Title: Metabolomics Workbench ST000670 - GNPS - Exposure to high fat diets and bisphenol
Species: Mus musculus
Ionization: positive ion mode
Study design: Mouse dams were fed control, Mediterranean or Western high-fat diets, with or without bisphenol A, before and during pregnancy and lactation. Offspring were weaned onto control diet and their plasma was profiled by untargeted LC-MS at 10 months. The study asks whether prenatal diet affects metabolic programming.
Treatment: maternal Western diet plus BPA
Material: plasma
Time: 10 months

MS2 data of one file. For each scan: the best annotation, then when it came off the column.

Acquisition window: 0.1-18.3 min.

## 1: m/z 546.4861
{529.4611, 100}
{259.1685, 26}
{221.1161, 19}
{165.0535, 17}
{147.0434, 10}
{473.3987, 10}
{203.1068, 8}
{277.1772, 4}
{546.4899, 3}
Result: Composition C35H64NO3+; not identified further. Elutes at 8.4 min.
Peaks: 147.0434 C9H7O2+; 165.0535 C9H9O3+; 203.1068 C13H15O2+; 221.1161 C13H17O3+; 259.1685 C17H23O2+; 277.1772 C17H25O3+; 473.3987 C31H53O3+ loss of C4H11N; 529.4611 C35H61O3+ loss of NH3; 546.4899 C35H64NO3+ (precursor)

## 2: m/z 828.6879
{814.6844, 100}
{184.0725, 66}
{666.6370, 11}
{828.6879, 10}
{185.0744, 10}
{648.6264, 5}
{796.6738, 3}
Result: Lipid: PC O-40:2 (C48H94NO7P, [M+H]+). Elutes at 7.8 min.
Peaks: 184.0725 C5H15NO4P+; 648.6264 C42H82NO3+; 666.6370 C42H84NO4+; 828.6879 C48H95NO7P+ (precursor)

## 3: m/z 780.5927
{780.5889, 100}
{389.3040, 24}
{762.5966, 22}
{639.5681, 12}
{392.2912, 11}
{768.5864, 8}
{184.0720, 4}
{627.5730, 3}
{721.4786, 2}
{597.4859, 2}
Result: Composition C45H83NO7P+; not identified further. Class: Glycerophospholipids. Elutes at 7.7 min.
Peaks: 184.0720 C5H15NO4P+; 389.3040 C25H41O3+; 627.5730 C42H75O3+; 639.5681 C43H75O3+; 780.5889 C45H83NO7P+ (precursor)

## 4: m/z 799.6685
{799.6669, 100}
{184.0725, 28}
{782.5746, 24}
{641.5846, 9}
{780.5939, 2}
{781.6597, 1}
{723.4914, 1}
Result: SM 41:2;O2, C46H91N2O6P, [M+H]+; sphingomyelin by its class-specific fragments. Sum composition; the individual chains are not resolved. Elutes at 7.8 min.
Peaks: 184.0725 C5H15NO4P+; 799.6669 C46H92N2O6P+ (precursor)

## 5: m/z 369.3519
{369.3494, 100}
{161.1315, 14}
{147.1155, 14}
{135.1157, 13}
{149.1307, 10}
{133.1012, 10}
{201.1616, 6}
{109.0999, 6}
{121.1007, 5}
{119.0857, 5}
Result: Composition C27H45+; not identified further. May be an in-source fragment. Elutes at 8.6 min.
Peaks: 109.0999 C8H13+; 119.0857 C9H11+; 121.1007 C9H13+; 133.1012 C10H13+; 135.1157 C10H15+; 147.1155 C11H15+; 161.1315 C12H17+; 201.1616 C15H21+; 369.3494 C27H45+ (precursor)

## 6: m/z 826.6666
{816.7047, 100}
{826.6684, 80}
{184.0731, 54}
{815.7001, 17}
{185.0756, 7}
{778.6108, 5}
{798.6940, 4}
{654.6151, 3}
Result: Lipid: PC O-40:3 (C48H92NO7P, [M+H]+). Elutes at 8.4 min.
Peaks: 184.0731 C5H15NO4P+; 778.6108 C46H85NO6P+ loss of C2H8O; 826.6684 C48H93NO7P+ (precursor)

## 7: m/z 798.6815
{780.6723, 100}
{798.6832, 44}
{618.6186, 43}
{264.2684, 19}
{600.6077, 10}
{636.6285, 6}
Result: Composition C47H92NO8+; not identified further. Class: Sphingolipids. Elutes at 8.2 min.
Peaks: 264.2684 C18H34N+; 600.6077 C41H78NO+; 618.6186 C41H80NO2+; 636.6285 C41H82NO3+; 780.6723 C47H90NO7+ loss of H2O; 798.6832 C47H92NO8+ (precursor)

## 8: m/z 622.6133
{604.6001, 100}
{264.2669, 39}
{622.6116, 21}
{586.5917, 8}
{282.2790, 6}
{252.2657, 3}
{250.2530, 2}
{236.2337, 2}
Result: Lipid: Cer 18:1;O2/22:0 (C40H79NO3, [M+H]+). Elutes at 8.6 min.
Peaks: 264.2669 C18H34N+; 282.2790 C18H36NO+; 586.5917 C40H76NO+ loss of 2 H2O; 604.6001 C40H78NO2+ loss of H2O; 622.6116 C40H80NO3+ (precursor)

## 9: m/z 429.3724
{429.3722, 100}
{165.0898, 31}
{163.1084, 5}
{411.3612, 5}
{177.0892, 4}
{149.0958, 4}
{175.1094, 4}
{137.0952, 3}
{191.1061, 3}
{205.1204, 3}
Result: Composition C29H49O2+; not identified further. Elutes at 8.6 min.
Peaks: 137.0952 C9H13O+; 149.0958 C10H13O+; 165.0898 C10H13O2+; 177.0892 C11H13O2+; 191.1061 C12H15O2+; 205.1204 C13H17O2+; 411.3612 C29H47O+ loss of H2O; 429.3722 C29H49O2+ (precursor)

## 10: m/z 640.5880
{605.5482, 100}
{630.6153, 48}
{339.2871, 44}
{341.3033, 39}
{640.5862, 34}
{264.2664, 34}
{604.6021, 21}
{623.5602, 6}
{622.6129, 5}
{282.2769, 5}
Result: Composition C39H78NO5+; not identified further. Class: Glycerolipids. Elutes at 8.6 min.
Peaks: 264.2664 C18H34N+; 282.2769 C18H36NO+; 339.2871 C21H39O3+; 341.3033 C21H41O3+; 605.5482 C39H73O4+ loss of H2O + NH3; 623.5602 C39H75O5+ loss of NH3; 640.5862 C39H78NO5+ (precursor)

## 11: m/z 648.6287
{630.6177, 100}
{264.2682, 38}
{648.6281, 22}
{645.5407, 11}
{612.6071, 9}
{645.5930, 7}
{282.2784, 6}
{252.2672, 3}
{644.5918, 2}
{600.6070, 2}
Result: [M+H]+ of Cer 18:1;O2/24:1, C42H81NO3 (rule-based lipid annotation). Elutes at 8.5 min.
Peaks: 264.2682 C18H34N+; 282.2784 C18H36NO+; 612.6071 C42H78NO+ loss of 2 H2O; 630.6177 C42H80NO2+ loss of H2O; 648.6281 C42H82NO3+ (precursor)

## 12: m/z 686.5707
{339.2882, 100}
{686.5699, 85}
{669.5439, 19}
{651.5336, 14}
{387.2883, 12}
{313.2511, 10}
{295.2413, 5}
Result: Fragments are those of a diacylglycerol. Mass fits DG 18:1_22:5, C43H72O5, as [M+NH4]+. Elutes at 7.9 min.
Peaks: 295.2413 C22H31+; 313.2511 C22H33O+; 339.2882 C21H39O3+; 387.2883 C25H39O3+; 651.5336 C43H71O4+ loss of H2O + NH3; 669.5439 C43H73O5+ loss of NH3; 686.5699 C43H76NO5+ (precursor)

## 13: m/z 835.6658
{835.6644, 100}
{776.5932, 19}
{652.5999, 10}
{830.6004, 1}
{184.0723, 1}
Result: [M+Na]+ of SM 42:2;O2, C47H93N2O6P. Elutes at 7.8 min.
Peaks: 776.5932 C44H84NNaO6P+ loss of C3H9N; 835.6644 C47H93N2NaO6P+ (precursor)

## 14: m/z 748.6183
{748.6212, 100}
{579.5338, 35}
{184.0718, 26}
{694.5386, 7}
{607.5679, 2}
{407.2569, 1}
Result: Lipid: PC O-34:0 (C42H86NO7P, [M+H]+). Elutes at 7.8 min.
Peaks: 184.0718 C5H15NO4P+; 579.5338 C37H71O4+; 607.5679 C39H75O4+; 748.6212 C42H87NO7P+ (precursor)

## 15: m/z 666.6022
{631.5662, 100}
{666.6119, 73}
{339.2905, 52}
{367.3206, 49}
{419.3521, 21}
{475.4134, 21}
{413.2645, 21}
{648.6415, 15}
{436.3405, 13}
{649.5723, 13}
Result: Precursor ion composition C41H80NO5+; no structure assigned. Elutes at 8.6 min.
Peaks: 367.3206 C23H43O3+; 631.5662 C41H75O4+ loss of H2O + NH3; 649.5723 C41H77O5+ loss of NH3

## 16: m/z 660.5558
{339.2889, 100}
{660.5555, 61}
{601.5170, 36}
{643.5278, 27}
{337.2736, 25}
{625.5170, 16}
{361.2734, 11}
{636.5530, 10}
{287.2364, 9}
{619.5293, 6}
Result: Lipid: DG 18:1_20:4 (C41H70O5, [M+NH4]+). Elutes at 7.7 min.
Peaks: 287.2364 C20H31O+; 337.2736 C21H37O3+; 339.2889 C21H39O3+; 361.2734 C23H37O3+; 601.5170 C39H69O4+ loss of C2H5NO; 619.5293 C39H71O5+ loss of C2H3N; 625.5170 C41H69O4+ loss of H2O + NH3; 643.5278 C41H71O5+ loss of NH3; 660.5555 C41H74NO5+ (precursor)

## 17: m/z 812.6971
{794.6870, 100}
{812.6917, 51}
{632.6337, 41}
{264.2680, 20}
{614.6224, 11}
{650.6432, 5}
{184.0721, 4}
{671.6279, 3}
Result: C48H94NO8+; most likely C48H93NO8 as [M+H]+. No structure assigned. Class: Sphingolipids. Elutes at 8.5 min.
Peaks: 264.2680 C18H34N+; 614.6224 C42H80NO+; 632.6337 C42H82NO2+; 650.6432 C42H84NO3+; 794.6870 C48H92NO7+ loss of H2O; 812.6917 C48H94NO8+ (precursor)

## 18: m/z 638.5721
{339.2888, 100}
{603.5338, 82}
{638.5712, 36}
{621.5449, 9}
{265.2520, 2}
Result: DG 18:1_18:1, C39H72O5, [M+NH4]+; diacylglycerol by its class-specific fragments. Elutes at 8.1 min.
Peaks: 339.2888 C21H39O3+; 603.5338 C39H71O4+ loss of H2O + NH3; 621.5449 C39H73O5+ loss of NH3; 638.5712 C39H76NO5+ (precursor)

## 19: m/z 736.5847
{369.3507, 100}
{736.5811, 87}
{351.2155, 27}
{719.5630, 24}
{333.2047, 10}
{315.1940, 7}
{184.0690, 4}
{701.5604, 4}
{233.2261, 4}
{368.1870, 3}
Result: C47H78NO5+; most likely C47H74O5 as [M+NH4]+. No structure assigned. Elutes at 8.0 min.
Peaks: 315.1940 C20H27O3+; 333.2047 C20H29O4+; 351.2155 C20H31O5+; 369.3507 C27H45+; 719.5630 C47H75O5+ loss of NH3; 736.5811 C47H78NO5+ (precursor)

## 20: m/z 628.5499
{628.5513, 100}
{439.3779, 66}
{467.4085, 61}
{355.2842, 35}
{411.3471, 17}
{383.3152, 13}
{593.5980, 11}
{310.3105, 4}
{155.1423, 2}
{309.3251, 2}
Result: Level 3: TG 34:0 | C37H70O6 | [M+NH4]+. Elutes at 8.3 min.
Peaks: 310.3105 C20H40NO+; 355.2842 C21H39O4+; 383.3152 C23H43O4+; 411.3471 C25H47O4+; 439.3779 C27H51O4+; 467.4085 C29H55O4+; 628.5513 C37H74NO6+ (precursor)

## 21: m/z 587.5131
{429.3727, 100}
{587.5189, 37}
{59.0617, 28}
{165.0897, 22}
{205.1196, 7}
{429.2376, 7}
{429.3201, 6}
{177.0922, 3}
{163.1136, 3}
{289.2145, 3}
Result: Composition C37H67N2O3+; not identified further. This ion alone may not settle the call. Elutes at 8.5 min.
Peaks: 165.0897 C10H13O2+; 429.3727 C29H49O2+; 587.5189 C37H67N2O3+ (precursor)

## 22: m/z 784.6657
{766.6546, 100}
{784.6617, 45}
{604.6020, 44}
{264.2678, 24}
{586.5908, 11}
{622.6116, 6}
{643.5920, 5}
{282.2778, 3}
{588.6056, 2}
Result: C46H90NO8+; most likely C46H89NO8 as [M+H]+. No structure assigned. Elutes at 7.9 min.
Peaks: 264.2678 C18H34N+; 586.5908 C40H76NO+; 604.6020 C40H78NO2+; 622.6116 C40H80NO3+; 766.6546 C46H88NO7+ loss of H2O; 784.6617 C46H90NO8+ (precursor)

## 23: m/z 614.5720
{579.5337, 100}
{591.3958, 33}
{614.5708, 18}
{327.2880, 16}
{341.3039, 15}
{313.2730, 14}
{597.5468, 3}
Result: Tentative composition C37H76NO5+. Elutes at 8.5 min.
Peaks: 313.2730 C19H37O3+; 327.2880 C20H39O3+; 341.3039 C21H41O3+; 579.5337 C37H71O4+ loss of H2O + NH3; 614.5708 C37H76NO5+ (precursor)

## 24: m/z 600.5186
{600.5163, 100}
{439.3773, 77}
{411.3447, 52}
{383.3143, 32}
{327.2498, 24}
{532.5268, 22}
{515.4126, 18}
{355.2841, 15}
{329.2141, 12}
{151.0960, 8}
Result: Composition C35H70NO6+; not identified further. Elutes at 7.8 min.
Peaks: 151.0960 C6H15O4+; 327.2498 C19H35O4+; 355.2841 C21H39O4+; 383.3143 C23H43O4+; 411.3447 C25H47O4+; 439.3773 C27H51O4+; 600.5163 C35H70NO6+ (precursor)

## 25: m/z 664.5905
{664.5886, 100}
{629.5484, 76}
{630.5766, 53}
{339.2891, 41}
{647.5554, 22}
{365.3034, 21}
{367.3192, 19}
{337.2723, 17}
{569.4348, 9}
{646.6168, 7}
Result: Composition C41H78NO5+; not identified further. Class: Glycerolipids. Elutes at 8.3 min.
Peaks: 337.2723 C21H37O3+; 339.2891 C21H39O3+; 365.3034 C23H41O3+; 367.3192 C23H43O3+; 629.5484 C41H73O4+ loss of H2O + NH3; 647.5554 C41H75O5+ loss of NH3; 664.5886 C41H78NO5+ (precursor)
